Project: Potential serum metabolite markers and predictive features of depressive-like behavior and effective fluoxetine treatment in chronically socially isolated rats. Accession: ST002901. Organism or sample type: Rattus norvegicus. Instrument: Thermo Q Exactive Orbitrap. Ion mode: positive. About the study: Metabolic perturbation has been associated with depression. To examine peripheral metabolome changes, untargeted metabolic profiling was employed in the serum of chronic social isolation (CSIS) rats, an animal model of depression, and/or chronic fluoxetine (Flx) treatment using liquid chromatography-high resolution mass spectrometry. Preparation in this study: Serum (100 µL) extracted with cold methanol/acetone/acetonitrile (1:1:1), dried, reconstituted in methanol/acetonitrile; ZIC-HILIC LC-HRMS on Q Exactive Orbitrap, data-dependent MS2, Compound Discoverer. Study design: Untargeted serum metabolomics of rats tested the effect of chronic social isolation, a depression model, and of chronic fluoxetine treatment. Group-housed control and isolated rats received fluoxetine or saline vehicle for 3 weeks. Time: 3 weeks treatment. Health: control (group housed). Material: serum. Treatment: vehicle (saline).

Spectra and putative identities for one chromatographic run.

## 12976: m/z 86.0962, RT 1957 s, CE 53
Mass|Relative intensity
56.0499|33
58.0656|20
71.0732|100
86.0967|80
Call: Ion formula C5H12N+; adduct and structure open. Likely class: Organonitrogen compounds. (p = 1.00).
Assigned peaks: 56.0499 = C3H6N+ (loss of C2H6); 58.0656 = C3H8N+ (loss of C2H4); 86.0967 = C5H12N+ precursor

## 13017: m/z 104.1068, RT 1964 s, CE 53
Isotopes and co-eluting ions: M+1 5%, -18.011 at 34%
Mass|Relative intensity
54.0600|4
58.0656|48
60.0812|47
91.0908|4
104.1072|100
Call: Ion formula C5H14NO+; adduct and structure open. Likely class: Organonitrogen compounds. (p = 1.00).
Assigned peaks: 58.0656 = C3H8N+ (loss of C2H6O); 60.0812 = C3H10N+ (loss of C2H4O); 104.1072 = C5H14NO+ precursor

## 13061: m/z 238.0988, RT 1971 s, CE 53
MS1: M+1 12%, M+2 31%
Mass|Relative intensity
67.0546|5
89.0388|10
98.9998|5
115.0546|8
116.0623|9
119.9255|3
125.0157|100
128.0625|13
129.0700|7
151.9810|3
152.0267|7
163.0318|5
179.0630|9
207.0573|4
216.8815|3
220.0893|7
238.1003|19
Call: Level 3: C13H16ClNO | [M+H]+ | Ketamine or isomer | CNC1(c2ccccc2Cl)CCCCC1=O. Compound class: Benzenoids / Benzene and substituted derivatives.
Assigned peaks: 67.0546 = C5H7+ (loss of C8H10ClNO); 89.0388 = C7H5+ (loss of C6H12ClNO); 98.9998 = C5H4Cl+ (loss of C8H13NO); 115.0546 = C9H7+ (loss of C4H10ClNO); 125.0157 = C7H6Cl+ (loss of C6H11NO); 128.0625 = C10H8+•; 129.0700 = C10H9+ (loss of C3H8ClNO); 152.0267 = C8H7ClN+ (loss of C5H10O); 163.0318 = C10H8Cl+ (loss of C3H9NO); 238.1003 = C13H17ClNO+ precursor

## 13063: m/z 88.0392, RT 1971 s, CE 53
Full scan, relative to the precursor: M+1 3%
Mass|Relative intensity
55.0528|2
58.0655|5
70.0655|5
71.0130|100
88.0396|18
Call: Ion formula C3H6NO2+; adduct and structure open. (p = 1.00).
Assigned peaks: 71.0130 = C3H3O2+ (loss of NH3); 88.0396 = C3H6NO2+ precursor

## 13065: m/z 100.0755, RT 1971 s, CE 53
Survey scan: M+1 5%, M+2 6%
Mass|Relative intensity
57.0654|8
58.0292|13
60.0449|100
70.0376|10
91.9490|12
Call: Ion formula C5H10NO+; adduct and structure open. (p = 1.00).
Assigned peaks: 58.0292 = C2H4NO+ (loss of C3H6); 60.0449 = C2H6NO+ (loss of C3H4)

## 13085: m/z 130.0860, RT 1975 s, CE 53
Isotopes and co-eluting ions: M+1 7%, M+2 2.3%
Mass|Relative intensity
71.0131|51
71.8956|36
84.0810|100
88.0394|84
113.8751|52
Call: Ion formula C6H12NO2+; adduct and structure open. Likely class: Carboxylic acids and derivatives. (p = 0.99).
Ranked candidates for C6H11NO2 [M+H]+: 2-(propan-2-ylamino)prop-2-enoic acid, C=C(NC(C)C)C(=O)O 0.06; Coronamic acid, CCC1CC1(N)C(=O)O 0.04; something else 0.90
Assigned peaks: 71.0131 = C3H3O2+ (loss of C3H9N); 84.0810 = C5H10N+ (loss of CH2O2); 88.0394 = C3H6NO2+ (loss of C3H6)

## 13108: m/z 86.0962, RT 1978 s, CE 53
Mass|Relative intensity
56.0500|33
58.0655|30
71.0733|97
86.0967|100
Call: Ion formula C5H12N+; adduct and structure open. Likely class: Organonitrogen compounds. (p = 1.00).
Assigned peaks: 56.0500 = C3H6N+ (loss of C2H6); 58.0655 = C3H8N+ (loss of C2H4); 86.0967 = C5H12N+ precursor
